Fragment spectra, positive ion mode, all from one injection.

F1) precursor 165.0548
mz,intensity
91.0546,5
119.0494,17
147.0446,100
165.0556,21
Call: Ion formula C9H9O3+; adduct and structure open. Class: Cinnamic acids and derivatives. RT = 1.5 min.
Peaks: 91.0546 C7H7+ (C2H2O3 lost) | 119.0494 C8H7O+ (CH2O2 lost) | 147.0446 C9H7O2+ (H2O lost) | 165.0556 C9H9O3+ (precursor)

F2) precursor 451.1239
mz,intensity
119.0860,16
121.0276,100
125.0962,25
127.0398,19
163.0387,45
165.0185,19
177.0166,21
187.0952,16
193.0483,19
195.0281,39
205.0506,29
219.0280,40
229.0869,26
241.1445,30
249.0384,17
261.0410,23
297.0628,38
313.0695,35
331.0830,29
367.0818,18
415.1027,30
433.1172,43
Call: Likely formula C21H22O11 ([M+H]+, ion C21H23O11+). RT = 1.8 min.
Peaks: 119.0860 C9H11+ | 121.0276 C7H5O2+ | 125.0962 C8H13O+ | 127.0398 C6H7O3+ | 163.0387 C9H7O3+ | 165.0185 C8H5O4+ | 195.0281 C9H7O5+ | 219.0280 C11H7O5+ | 229.0869 C14H13O3+ | 367.0818 C20H15O7+ (CH8O4 lost) | 415.1027 C21H19O9+ (2 H2O lost)
Structure candidates for C21H22O11 [M+H]+, most likely first: 0.44 6C-glucosyl-2-hydroxynaringenin, O=C(CC(=O)c1c(O)cc(O)c(C2OC(CO)C(O)C(O)C2O)c1O)c1ccc(O)cc1 | 0.09 O=C1CC(O)(c2ccc(O)cc2)Oc2c1c(O)cc(O)c2C1OC(CO)C(O)C(O)C1O | 0.03 Eriodictyol-8-glucoside, O=C1CC(c2ccc(O)c(O)c2)Oc2c1c(O)cc(O)c2C1OC(CO)C(O)C(O)C1O | 0.44 other

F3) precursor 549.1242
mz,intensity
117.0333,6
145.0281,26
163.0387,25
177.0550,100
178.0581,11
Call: Likely formula C25H24O14 ([M+H]+, ion C25H25O14+). RT = 2.1 min.
Peaks: 117.0333 C8H5O+ | 145.0281 C9H5O2+ | 163.0387 C9H7O3+ | 177.0550 C10H9O3+

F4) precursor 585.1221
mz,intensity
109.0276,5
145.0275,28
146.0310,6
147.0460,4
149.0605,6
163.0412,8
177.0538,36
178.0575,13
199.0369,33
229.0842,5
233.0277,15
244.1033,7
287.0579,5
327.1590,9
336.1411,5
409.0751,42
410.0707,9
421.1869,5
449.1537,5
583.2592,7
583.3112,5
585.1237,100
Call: Ion formula C26H26NaO14+; adduct and structure open. RT = 2.4 min.
Peaks: 109.0276 C6H5O2+ | 145.0275 C9H5O2+ | 149.0605 C9H9O2+ | 177.0538 C10H9O3+ | 199.0369 C10H8NaO3+ | 229.0842 C12H14NaO3+ | 233.0277 C6H10NaO8+ | 327.1590 C20H23O4+ | 585.1237 C26H26NaO14+ (precursor)

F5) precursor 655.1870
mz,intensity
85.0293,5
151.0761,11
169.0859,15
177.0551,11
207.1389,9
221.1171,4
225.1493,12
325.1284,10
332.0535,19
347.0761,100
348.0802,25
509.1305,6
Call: Ion formula C29H35O17+; adduct and structure open. Class: Flavonoids. RT = 2.6 min.
Peaks: 85.0293 C4H5O2+ | 151.0761 C9H11O2+ | 169.0859 C9H13O3+ | 177.0551 C10H9O3+ | 207.1389 C13H19O2+ | 221.1171 C13H17O3+ | 225.1493 C13H21O3+ | 325.1284 C16H21O7+ | 332.0535 C16H12O8+• | 347.0761 C17H15O8+ | 509.1305 C23H25O13+

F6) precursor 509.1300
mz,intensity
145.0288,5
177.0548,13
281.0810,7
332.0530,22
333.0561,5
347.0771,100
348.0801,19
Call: Likely formula C23H24O13 ([M+H]+, ion C23H25O13+). RT = 2.8 min.
Peaks: 145.0288 C9H5O2+ | 177.0548 C10H9O3+ | 281.0810 C17H13O4+ | 332.0530 C16H12O8+• | 347.0771 C17H15O8+

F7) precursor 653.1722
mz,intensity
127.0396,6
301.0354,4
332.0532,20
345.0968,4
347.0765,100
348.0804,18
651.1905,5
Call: Likely formula C29H32O17 ([M+H]+, ion C29H33O17+). RT = 2.9 min.
Peaks: 127.0396 C6H7O3+ | 332.0532 C16H12O8+• | 345.0968 C18H17O7+ | 347.0765 C17H15O8+
Structure candidates for C29H32O17 [M+H]+, most likely first: 0.29 COc1cc(-c2oc3c(OC)c(O)cc(O)c3c(=O)c2OC2OC(COC(=O)CC(C)(O)CC(=O)O)C(O)C(O)C2O)ccc1O | 0.07 COc1cc(-c2oc3cc(O)c(OC)c(O)c3c(=O)c2OC2OC(COC(=O)CC(C)(O)CC(=O)O)C(O)C(O)C2O)ccc1O (in silico) | 0.64 other

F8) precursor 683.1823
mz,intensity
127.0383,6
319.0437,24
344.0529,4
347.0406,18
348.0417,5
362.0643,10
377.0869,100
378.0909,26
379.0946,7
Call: Likely formula C30H34O18 ([M+H]+, ion C30H35O18+). RT = 3.0 min.
Peaks: 127.0383 C6H7O3+ | 347.0406 C16H11O9+ | 362.0643 C17H14O9+• | 377.0869 C18H17O9+

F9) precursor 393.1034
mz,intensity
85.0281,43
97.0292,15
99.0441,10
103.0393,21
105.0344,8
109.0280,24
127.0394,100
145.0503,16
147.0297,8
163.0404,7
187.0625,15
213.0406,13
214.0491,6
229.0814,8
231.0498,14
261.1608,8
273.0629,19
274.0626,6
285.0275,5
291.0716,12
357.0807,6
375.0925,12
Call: Ion formula C15H21O12+; adduct and structure open. RT = 3.0 min.
Peaks: 85.0281 C4H5O2+ | 97.0292 C5H5O2+ | 99.0441 C5H7O2+ | 103.0393 C4H7O3+ | 105.0344 C7H5O+ | 109.0280 C6H5O2+ | 127.0394 C6H7O3+ | 145.0503 C6H9O4+ | 147.0297 C5H7O5+ | 231.0498 C9H11O7+ | 291.0716 C11H15O9+ | 357.0807 C15H17O10+ (2 H2O lost) | 375.0925 C15H19O11+ (H2O lost)

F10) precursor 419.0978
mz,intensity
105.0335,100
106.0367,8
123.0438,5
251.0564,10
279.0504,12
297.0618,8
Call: Ion formula C20H19O10+; adduct and structure open. Class: Organooxygen compounds. RT = 3.2 min.
Peaks: 105.0335 C7H5O+ | 123.0438 C7H7O2+ | 279.0504 C13H11O7+

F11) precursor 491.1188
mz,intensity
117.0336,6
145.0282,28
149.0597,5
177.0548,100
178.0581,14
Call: Ion formula C23H23O12+; adduct and structure open. Class: Cinnamic acids and derivatives. RT = 3.2 min.
Peaks: 117.0336 C8H5O+ | 145.0282 C9H5O2+ | 149.0597 C9H9O2+ | 177.0548 C10H9O3+

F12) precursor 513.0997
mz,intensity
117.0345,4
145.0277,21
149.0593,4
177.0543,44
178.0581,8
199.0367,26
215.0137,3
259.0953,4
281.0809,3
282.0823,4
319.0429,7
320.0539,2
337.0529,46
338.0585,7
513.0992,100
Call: Likely formula C23H22O12 ([M+Na]+, ion C23H22NaO12+). RT = 3.3 min.
Peaks: 117.0345 C8H5O+ | 145.0277 C9H5O2+ | 149.0593 C9H9O2+ | 177.0543 C10H9O3+ | 199.0367 C10H8NaO3+ | 281.0809 C17H13O4+ | 319.0429 C13H12NaO8+ | 337.0529 C13H14NaO9+ | 513.0992 C23H22NaO12+ (precursor)

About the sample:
Species: Citrus sinensis
MS platform: maXis 4G
Preparation in this study: Leaves extracted with ethanol; LC-MS on a maXis 4G QTOF mass spectrometer.
Sample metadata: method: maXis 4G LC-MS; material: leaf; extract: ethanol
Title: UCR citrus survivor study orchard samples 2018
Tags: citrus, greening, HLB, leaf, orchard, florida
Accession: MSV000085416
